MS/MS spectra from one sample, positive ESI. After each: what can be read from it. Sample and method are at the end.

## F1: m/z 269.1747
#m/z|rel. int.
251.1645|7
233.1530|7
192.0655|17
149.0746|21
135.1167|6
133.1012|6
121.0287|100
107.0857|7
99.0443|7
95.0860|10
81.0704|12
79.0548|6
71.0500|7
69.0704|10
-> C15H25O4+; most likely C15H24O4 as [M+H]+. No structure assigned. Retention time: 6.1 min.
Assigned peaks: 69.0704 C5H9+; 71.0500 C4H7O+; 79.0548 C6H7+; 81.0704 C6H9+; 95.0860 C7H11+; 99.0443 C5H7O2+; 107.0857 C8H11+; 121.0287 C7H5O2+; 133.1012 C10H13+; 135.1167 C10H15+; 251.1645 C15H23O3+

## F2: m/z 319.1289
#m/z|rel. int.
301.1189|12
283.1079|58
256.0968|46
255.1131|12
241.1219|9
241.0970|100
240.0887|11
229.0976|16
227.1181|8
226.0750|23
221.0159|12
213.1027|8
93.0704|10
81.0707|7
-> C16H19N2O5+; most likely C16H18N2O5 as [M+H]+. No structure assigned. Retention time: 5.8 min.
Chance of each structure for C16H18N2O5 [M+H]+: C=CC1=C(C)C(=O)NC1(O)C=C1NC(=O)C(CCC(=O)O)=C1C, p=0.19; C=CC1=C(C)C(=O)NC1=CC1(O)NC(=O)C(CCC(=O)O)=C1C, p=0.08; C=CC1=C(C)C(O)(C=C2NC(=O)C(CCC(=O)O)=C2C)NC1=O, p=0.06; other, p=0.67
Assigned peaks: 81.0707 C6H9+; 93.0704 C7H9+; 213.1027 C13H13N2O+; 226.0750 C13H10N2O2+•; 227.1181 C14H15N2O+; 229.0976 C13H13N2O2+; 241.0970 C14H13N2O2+; 255.1131 C15H15N2O2+; 256.0968 C15H14NO3+; 283.1079 C16H15N2O3+; 301.1189 C16H17N2O4+

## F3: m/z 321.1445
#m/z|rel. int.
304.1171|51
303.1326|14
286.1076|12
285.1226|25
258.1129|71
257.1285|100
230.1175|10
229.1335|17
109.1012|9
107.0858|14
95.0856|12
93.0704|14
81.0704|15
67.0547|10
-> Composition C16H21N2O5+; not identified further. Retention time: 6.2 min.
Assigned peaks: 67.0547 C5H7+; 81.0704 C6H9+; 93.0704 C7H9+; 95.0856 C7H11+; 107.0858 C8H11+; 109.1012 C8H13+; 229.1335 C14H17N2O+; 230.1175 C14H16NO2+; 257.1285 C15H17N2O2+; 258.1129 C15H16NO3+; 286.1076 C16H16NO4+

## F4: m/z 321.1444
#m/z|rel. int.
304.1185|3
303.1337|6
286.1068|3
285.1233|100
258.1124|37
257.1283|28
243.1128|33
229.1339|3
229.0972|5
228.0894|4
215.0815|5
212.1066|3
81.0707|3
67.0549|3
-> C16H21N2O5+; most likely C16H20N2O5 as [M+H]+. No structure assigned. Retention time: 5.9 min.
Assigned peaks: 215.0815 C12H11N2O2+; 229.0972 C13H13N2O2+; 243.1128 C14H15N2O2+; 257.1283 C15H17N2O2+; 258.1124 C15H16NO3+; 285.1233 C16H17N2O3+; 303.1337 C16H19N2O4+

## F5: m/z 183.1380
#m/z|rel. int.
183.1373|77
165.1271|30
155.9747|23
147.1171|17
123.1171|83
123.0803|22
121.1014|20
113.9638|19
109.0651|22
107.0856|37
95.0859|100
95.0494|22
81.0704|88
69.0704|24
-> C11H19O2+; most likely C11H18O2 as [M+H]+. No structure assigned. Retention time: 6.0 min.
Assigned peaks: 69.0704 C5H9+; 81.0704 C6H9+; 95.0494 C6H7O+; 95.0859 C7H11+; 107.0856 C8H11+; 109.0651 C7H9O+; 121.1014 C9H13+; 123.0803 C8H11O+; 123.1171 C9H15+; 147.1171 C11H15+; 165.1271 C11H17O+; 183.1373 C11H19O2+ precursor

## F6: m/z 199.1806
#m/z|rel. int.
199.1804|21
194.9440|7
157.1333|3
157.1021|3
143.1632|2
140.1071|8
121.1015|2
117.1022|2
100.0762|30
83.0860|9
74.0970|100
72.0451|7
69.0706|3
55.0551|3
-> C11H23N2O+; most likely C11H22N2O as [M+H]+. No structure assigned. Class: Organic carbonic acids and derivatives. Retention time: 5.5 min.
Chance of each structure for C11H22N2O [M+H]+: 3-cyclohexyl-1,1-diethylurea, CCN(CC)C(=O)NC1CCCCC1, p=0.20; other, p=0.80
Assigned peaks: 72.0451 C3H6NO+; 74.0970 C4H12N+; 83.0860 C6H11+; 100.0762 C5H10NO+; 140.1071 C8H14NO+; 199.1804 C11H23N2O+ precursor

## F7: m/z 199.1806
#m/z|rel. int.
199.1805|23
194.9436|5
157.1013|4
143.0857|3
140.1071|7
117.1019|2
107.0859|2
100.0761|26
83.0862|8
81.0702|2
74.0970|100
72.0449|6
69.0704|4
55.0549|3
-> C11H23N2O+; most likely C11H22N2O as [M+H]+. No structure assigned. Retention time: 6.2 min.
Chance of each structure for C11H22N2O [M+H]+: 3-cyclohexyl-1,1-diethylurea, CCN(CC)C(=O)NC1CCCCC1, p=0.20; other, p=0.80
Assigned peaks: 72.0449 C3H6NO+; 74.0970 C4H12N+; 83.0862 C6H11+; 100.0761 C5H10NO+; 140.1071 C8H14NO+; 199.1805 C11H23N2O+ precursor

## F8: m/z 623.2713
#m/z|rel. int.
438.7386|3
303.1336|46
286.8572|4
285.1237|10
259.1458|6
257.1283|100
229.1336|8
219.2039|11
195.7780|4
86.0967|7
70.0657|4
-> No annotation. Retention time: 6.3 min.

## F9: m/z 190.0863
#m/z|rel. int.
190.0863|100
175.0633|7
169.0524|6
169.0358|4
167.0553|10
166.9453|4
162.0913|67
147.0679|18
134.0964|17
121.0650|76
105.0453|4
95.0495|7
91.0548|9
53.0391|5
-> Composition C11H12NO2+; not identified further. Retention time: 5.9 min.
Assigned peaks: 53.0391 C4H5+; 91.0548 C7H7+; 95.0495 C6H7O+; 121.0650 C8H9O+; 134.0964 C9H12N+; 147.0679 C9H9NO+•; 162.0913 C10H12NO+; 190.0863 C11H12NO2+ precursor

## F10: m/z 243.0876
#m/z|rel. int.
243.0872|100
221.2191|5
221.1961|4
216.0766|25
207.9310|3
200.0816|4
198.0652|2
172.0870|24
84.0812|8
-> C12H10N4O2, seen as [M+H]+; assigned to lumichrome, Cc1cc2nc3[nH]c(=O)[nH]c(=O)c3nc2cc1C. Retention time: 6.3 min.
Chance of each structure for C12H10N4O2 [M+H]+: lumichrome, Cc1cc2nc3[nH]c(=O)[nH]c(=O)c3nc2cc1C, p=0.91; other, p=0.09
Assigned peaks: 172.0870 C10H10N3+; 200.0816 C11H10N3O+; 216.0766 C11H10N3O2+; 243.0872 C12H11N4O2+ precursor

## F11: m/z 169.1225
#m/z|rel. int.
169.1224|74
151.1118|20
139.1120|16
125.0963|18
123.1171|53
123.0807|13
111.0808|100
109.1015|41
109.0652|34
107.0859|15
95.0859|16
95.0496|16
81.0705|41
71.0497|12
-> Composition C10H17O2+; not identified further. Retention time: 5.5 min.
Assigned peaks: 71.0497 C4H7O+; 81.0705 C6H9+; 95.0496 C6H7O+; 95.0859 C7H11+; 107.0859 C8H11+; 109.0652 C7H9O+; 109.1015 C8H13+; 111.0808 C7H11O+; 123.0807 C8H11O+; 123.1171 C9H15+; 125.0963 C8H13O+; 139.1120 C9H15O+; 151.1118 C10H15O+; 169.1224 C10H17O2+ precursor

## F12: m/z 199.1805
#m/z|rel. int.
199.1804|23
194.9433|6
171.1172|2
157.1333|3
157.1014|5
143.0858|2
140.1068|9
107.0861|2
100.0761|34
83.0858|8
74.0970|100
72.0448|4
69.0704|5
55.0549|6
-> C11H23N2O+; most likely C11H22N2O as [M+H]+. No structure assigned. Class: Organic carbonic acids and derivatives. Retention time: 6.0 min.
Chance of each structure for C11H22N2O [M+H]+: 3-cyclohexyl-1,1-diethylurea, CCN(CC)C(=O)NC1CCCCC1, p=0.20; other, p=0.80
Assigned peaks: 55.0549 C4H7+; 69.0704 C5H9+; 72.0448 C3H6NO+; 74.0970 C4H12N+; 83.0858 C6H11+; 100.0761 C5H10NO+; 140.1068 C8H14NO+; 199.1804 C11H23N2O+ precursor

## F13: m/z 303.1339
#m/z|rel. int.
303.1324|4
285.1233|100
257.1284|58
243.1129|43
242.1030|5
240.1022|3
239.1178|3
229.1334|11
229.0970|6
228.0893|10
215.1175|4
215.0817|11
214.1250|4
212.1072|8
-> Composition C16H19N2O4+; not identified further. Retention time: 5.9 min.
Assigned peaks: 212.1072 C14H14NO+; 215.0817 C12H11N2O2+; 215.1175 C13H15N2O+; 229.0970 C13H13N2O2+; 229.1334 C14H17N2O+; 243.1129 C14H15N2O2+; 257.1284 C15H17N2O2+; 285.1233 C16H17N2O3+; 303.1324 C16H19N2O4+ precursor

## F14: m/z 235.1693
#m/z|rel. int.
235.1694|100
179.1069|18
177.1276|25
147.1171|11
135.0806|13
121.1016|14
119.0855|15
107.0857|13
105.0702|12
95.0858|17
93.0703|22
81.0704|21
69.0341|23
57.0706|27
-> Composition C15H23O2+; not identified further. Retention time: 5.9 min.
Assigned peaks: 57.0706 C4H9+; 69.0341 C4H5O+; 81.0704 C6H9+; 93.0703 C7H9+; 95.0858 C7H11+; 105.0702 C8H9+; 107.0857 C8H11+; 119.0855 C9H11+; 121.1016 C9H13+; 135.0806 C9H11O+; 147.1171 C11H15+; 177.1276 C12H17O+; 179.1069 C11H15O2+; 235.1694 C15H23O2+ precursor

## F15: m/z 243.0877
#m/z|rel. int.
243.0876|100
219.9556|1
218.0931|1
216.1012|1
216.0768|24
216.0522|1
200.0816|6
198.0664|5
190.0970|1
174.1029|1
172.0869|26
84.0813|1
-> lumichrome, C12H10N4O2, [M+H]+, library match (level 2). SMILES Cc1cc2nc3nc(O)nc(O)c3nc2cc1C No standard was run, so an isomer is possible. Retention time: 6.2 min.
Assigned peaks: 172.0869 C10H10N3+; 198.0664 C11H8N3O+; 200.0816 C11H10N3O+; 216.0768 C11H10N3O2+; 243.0876 C12H11N4O2+ precursor

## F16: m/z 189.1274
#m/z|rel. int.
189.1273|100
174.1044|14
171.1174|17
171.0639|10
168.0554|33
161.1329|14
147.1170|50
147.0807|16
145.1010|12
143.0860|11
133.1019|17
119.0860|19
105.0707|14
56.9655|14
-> Composition C13H17O+; not identified further. Retention time: 6.3 min.
Assigned peaks: 105.0707 C8H9+; 119.0860 C9H11+; 133.1019 C10H13+; 143.0860 C11H11+; 145.1010 C11H13+; 147.0807 C10H11O+; 147.1170 C11H15+; 161.1329 C12H17+; 171.1174 C13H15+; 174.1044 C12H14O+•; 189.1273 C13H17O+ precursor

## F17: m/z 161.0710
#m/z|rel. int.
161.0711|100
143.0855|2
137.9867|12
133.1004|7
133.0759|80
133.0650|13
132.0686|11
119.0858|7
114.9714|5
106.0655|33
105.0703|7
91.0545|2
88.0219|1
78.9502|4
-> C9H9N2O+; most likely C9H8N2O as [M+H]+. No structure assigned. Retention time: 5.6 min.
Chance of each structure for C9H8N2O [M+H]+: N-(1H-indol-3-yl)formamide, O=CNc1c[nH]c2ccccc12, p=0.19; 4-(1,3-oxazol-5-yl)aniline, Nc1ccc(-c2cnco2)cc1, p=0.04; other, p=0.77
Assigned peaks: 105.0703 C8H9+; 106.0655 C7H8N+; 132.0686 C8H8N2+•; 133.0759 C8H9N2+; 161.0711 C9H9N2O+ precursor

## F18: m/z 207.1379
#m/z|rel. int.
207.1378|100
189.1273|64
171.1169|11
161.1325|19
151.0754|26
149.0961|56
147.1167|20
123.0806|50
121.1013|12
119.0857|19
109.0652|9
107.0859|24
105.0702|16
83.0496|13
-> Composition C13H19O2+; not identified further. Retention time: 6.1 min.
Assigned peaks: 83.0496 C5H7O+; 105.0702 C8H9+; 107.0859 C8H11+; 109.0652 C7H9O+; 119.0857 C9H11+; 121.1013 C9H13+; 123.0806 C8H11O+; 147.1167 C11H15+; 149.0961 C10H13O+; 151.0754 C9H11O2+; 161.1325 C12H17+; 171.1169 C13H15+; 189.1273 C13H17O+; 207.1378 C13H19O2+ precursor

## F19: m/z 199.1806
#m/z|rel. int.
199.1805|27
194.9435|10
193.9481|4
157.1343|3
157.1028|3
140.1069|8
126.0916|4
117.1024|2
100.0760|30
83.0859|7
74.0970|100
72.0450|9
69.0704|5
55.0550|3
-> C11H23N2O+; most likely C11H22N2O as [M+H]+. No structure assigned. Retention time: 5.8 min.
Chance of each structure for C11H22N2O [M+H]+: 3-cyclohexyl-1,1-diethylurea, CCN(CC)C(=O)NC1CCCCC1, p=0.20; other, p=0.80
Assigned peaks: 69.0704 C5H9+; 72.0450 C3H6NO+; 74.0970 C4H12N+; 83.0859 C6H11+; 100.0760 C5H10NO+; 126.0916 C7H12NO+; 140.1069 C8H14NO+; 199.1805 C11H23N2O+ precursor

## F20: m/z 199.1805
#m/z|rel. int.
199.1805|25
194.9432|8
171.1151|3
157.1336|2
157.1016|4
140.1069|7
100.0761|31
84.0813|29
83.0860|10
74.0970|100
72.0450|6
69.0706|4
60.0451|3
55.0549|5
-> C11H23N2O+; most likely C11H22N2O as [M+H]+. No structure assigned. Retention time: 5.9 min.
Chance of each structure for C11H22N2O [M+H]+: 3-cyclohexyl-1,1-diethylurea, CCN(CC)C(=O)NC1CCCCC1, p=0.20; other, p=0.80
Assigned peaks: 55.0549 C4H7+; 72.0450 C3H6NO+; 74.0970 C4H12N+; 83.0860 C6H11+; 84.0813 C5H10N+; 100.0761 C5H10NO+; 140.1069 C8H14NO+; 199.1805 C11H23N2O+ precursor

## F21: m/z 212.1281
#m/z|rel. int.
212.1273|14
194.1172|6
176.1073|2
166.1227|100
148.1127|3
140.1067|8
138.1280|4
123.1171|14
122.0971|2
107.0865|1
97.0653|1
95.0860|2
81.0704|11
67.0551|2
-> Composition C11H18NO3+; not identified further. Retention time: 6.0 min.
Assigned peaks: 81.0704 C6H9+; 123.1171 C9H15+; 140.1067 C8H14NO+; 166.1227 C10H16NO+; 194.1172 C11H16NO2+; 212.1273 C11H18NO3+ precursor

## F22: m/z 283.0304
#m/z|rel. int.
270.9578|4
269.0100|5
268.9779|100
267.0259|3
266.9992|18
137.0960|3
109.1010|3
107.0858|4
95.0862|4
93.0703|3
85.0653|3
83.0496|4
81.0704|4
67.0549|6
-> Unknown. Retention time: 5.9 min.

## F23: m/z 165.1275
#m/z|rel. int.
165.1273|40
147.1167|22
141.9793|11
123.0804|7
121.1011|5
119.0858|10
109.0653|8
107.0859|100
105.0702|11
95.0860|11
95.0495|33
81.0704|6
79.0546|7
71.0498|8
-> Composition C11H17O+; not identified further. Retention time: 6.2 min.
Assigned peaks: 71.0498 C4H7O+; 79.0546 C6H7+; 81.0704 C6H9+; 95.0495 C6H7O+; 95.0860 C7H11+; 105.0702 C8H9+; 107.0859 C8H11+; 109.0653 C7H9O+; 119.0858 C9H11+; 121.1011 C9H13+; 123.0804 C8H11O+; 147.1167 C11H15+; 165.1273 C11H17O+ precursor

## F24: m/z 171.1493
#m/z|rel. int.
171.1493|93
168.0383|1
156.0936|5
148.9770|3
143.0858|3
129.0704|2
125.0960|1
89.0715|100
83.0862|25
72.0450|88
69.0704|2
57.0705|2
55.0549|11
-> C9H19N2O+; most likely C9H18N2O as [M+H]+. No structure assigned. Retention time: 6.2 min.
Chance of each structure for C9H18N2O [M+H]+: 3-Cyclohexyl-1,1-dimethylurea, CN(C)C(=O)NC1CCCCC1, p=0.28; other, p=0.72
Assigned peaks: 55.0549 C4H7+; 72.0450 C3H6NO+; 83.0862 C6H11+; 89.0715 C3H9N2O+; 171.1493 C9H19N2O+ precursor

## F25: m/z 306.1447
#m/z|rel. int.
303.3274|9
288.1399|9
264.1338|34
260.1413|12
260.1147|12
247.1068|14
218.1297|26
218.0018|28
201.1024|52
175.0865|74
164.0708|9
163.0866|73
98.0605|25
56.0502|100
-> C15H20N3O4+; most likely C15H19N3O4 as [M+H]+. No structure assigned. Class: Carboxylic acids and derivatives. Retention time: 6.3 min.
Assigned peaks: 56.0502 C3H6N+; 98.0605 C5H8NO+; 163.0866 C9H11N2O+; 164.0708 C9H10NO2+; 175.0865 C10H11N2O+; 201.1024 C12H13N2O+; 218.1297 C12H16N3O+

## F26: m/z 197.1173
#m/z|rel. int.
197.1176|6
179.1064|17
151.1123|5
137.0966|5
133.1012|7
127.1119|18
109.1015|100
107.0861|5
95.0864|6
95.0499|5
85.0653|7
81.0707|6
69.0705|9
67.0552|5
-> Composition C11H17O3+; not identified further. Retention time: 6.1 min.
Assigned peaks: 67.0552 C5H7+; 69.0705 C5H9+; 81.0707 C6H9+; 85.0653 C5H9O+; 95.0499 C6H7O+; 95.0864 C7H11+; 107.0861 C8H11+; 109.1015 C8H13+; 127.1119 C8H15O+; 133.1012 C10H13+; 137.0966 C9H13O+; 151.1123 C10H15O+; 179.1064 C11H15O2+; 197.1176 C11H17O3+ precursor

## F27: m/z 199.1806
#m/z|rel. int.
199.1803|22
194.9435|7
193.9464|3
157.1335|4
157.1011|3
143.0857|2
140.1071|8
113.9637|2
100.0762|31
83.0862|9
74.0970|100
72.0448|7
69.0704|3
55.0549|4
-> C11H23N2O+; most likely C11H22N2O as [M+H]+. No structure assigned. Retention time: 5.6 min.
Chance of each structure for C11H22N2O [M+H]+: 3-cyclohexyl-1,1-diethylurea, CCN(CC)C(=O)NC1CCCCC1, p=0.20; other, p=0.80
Assigned peaks: 72.0448 C3H6NO+; 74.0970 C4H12N+; 83.0862 C6H11+; 100.0762 C5H10NO+; 140.1071 C8H14NO+; 199.1803 C11H23N2O+ precursor

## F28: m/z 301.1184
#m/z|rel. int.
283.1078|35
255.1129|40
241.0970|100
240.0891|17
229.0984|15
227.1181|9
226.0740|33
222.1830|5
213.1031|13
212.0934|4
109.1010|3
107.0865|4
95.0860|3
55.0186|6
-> C16H17N2O4+; most likely C16H16N2O4 as [M+H]+. No structure assigned. Retention time: 5.8 min.
Chance of each structure for C16H16N2O4 [M+H]+: C=CC1=C(C)C(=CC2=NC(=O)C(CCC(=O)O)=C2C)NC1=O, p=0.13; other, p=0.87
Assigned peaks: 55.0186 C3H3O+; 107.0865 C8H11+; 213.1031 C13H13N2O+; 226.0740 C13H10N2O2+•; 227.1181 C14H15N2O+; 229.0984 C13H13N2O2+; 240.0891 C14H12N2O2+•; 241.0970 C14H13N2O2+; 255.1129 C15H15N2O2+; 283.1078 C16H15N2O3+

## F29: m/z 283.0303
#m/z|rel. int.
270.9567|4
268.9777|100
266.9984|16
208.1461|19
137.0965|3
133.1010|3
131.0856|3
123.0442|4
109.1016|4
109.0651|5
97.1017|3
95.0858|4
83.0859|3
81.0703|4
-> No annotation. Retention time: 6.3 min.

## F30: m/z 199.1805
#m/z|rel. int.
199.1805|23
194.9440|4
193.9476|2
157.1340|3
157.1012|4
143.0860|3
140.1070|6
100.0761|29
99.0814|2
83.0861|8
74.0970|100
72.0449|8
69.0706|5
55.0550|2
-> C11H23N2O+; most likely C11H22N2O as [M+H]+. No structure assigned. Retention time: 6.3 min.
Chance of each structure for C11H22N2O [M+H]+: 3-cyclohexyl-1,1-diethylurea, CCN(CC)C(=O)NC1CCCCC1, p=0.20; other, p=0.80
Assigned peaks: 69.0706 C5H9+; 72.0449 C3H6NO+; 74.0970 C4H12N+; 83.0861 C6H11+; 100.0761 C5H10NO+; 140.1070 C8H14NO+; 199.1805 C11H23N2O+ precursor

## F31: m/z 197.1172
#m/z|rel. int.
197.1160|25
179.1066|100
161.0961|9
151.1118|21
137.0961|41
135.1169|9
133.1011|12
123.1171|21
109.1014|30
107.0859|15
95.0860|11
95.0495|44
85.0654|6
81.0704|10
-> Composition C11H17O3+; not identified further. Retention time: 6.0 min.
Assigned peaks: 81.0704 C6H9+; 85.0654 C5H9O+; 95.0495 C6H7O+; 95.0860 C7H11+; 107.0859 C8H11+; 109.1014 C8H13+; 123.1171 C9H15+; 133.1011 C10H13+; 135.1169 C10H15+; 137.0961 C9H13O+; 151.1118 C10H15O+; 161.0961 C11H13O+; 179.1066 C11H15O2+; 197.1160 C11H17O3+ precursor

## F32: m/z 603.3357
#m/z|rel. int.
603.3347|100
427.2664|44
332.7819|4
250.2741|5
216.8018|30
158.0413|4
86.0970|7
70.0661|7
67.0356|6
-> Unknown. Retention time: 5.8 min.

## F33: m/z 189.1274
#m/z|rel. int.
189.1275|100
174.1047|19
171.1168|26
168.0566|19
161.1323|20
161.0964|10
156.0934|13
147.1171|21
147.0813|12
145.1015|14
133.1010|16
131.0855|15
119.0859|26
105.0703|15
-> Composition C13H17O+; not identified further. Retention time: 6.1 min.
Assigned peaks: 105.0703 C8H9+; 119.0859 C9H11+; 131.0855 C10H11+; 133.1010 C10H13+; 145.1015 C11H13+; 147.0813 C10H11O+; 147.1171 C11H15+; 156.0934 C12H12+•; 161.0964 C11H13O+; 161.1323 C12H17+; 171.1168 C13H15+; 174.1047 C12H14O+•; 189.1275 C13H17O+ precursor

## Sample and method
Organism: Nostoc punctiforme PCC 73102
Acquired on: Q Exactive HF
Method: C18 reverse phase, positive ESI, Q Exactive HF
Material: culture supernatant (SPE)
Extract: solid-phase extraction of supernatant
Project: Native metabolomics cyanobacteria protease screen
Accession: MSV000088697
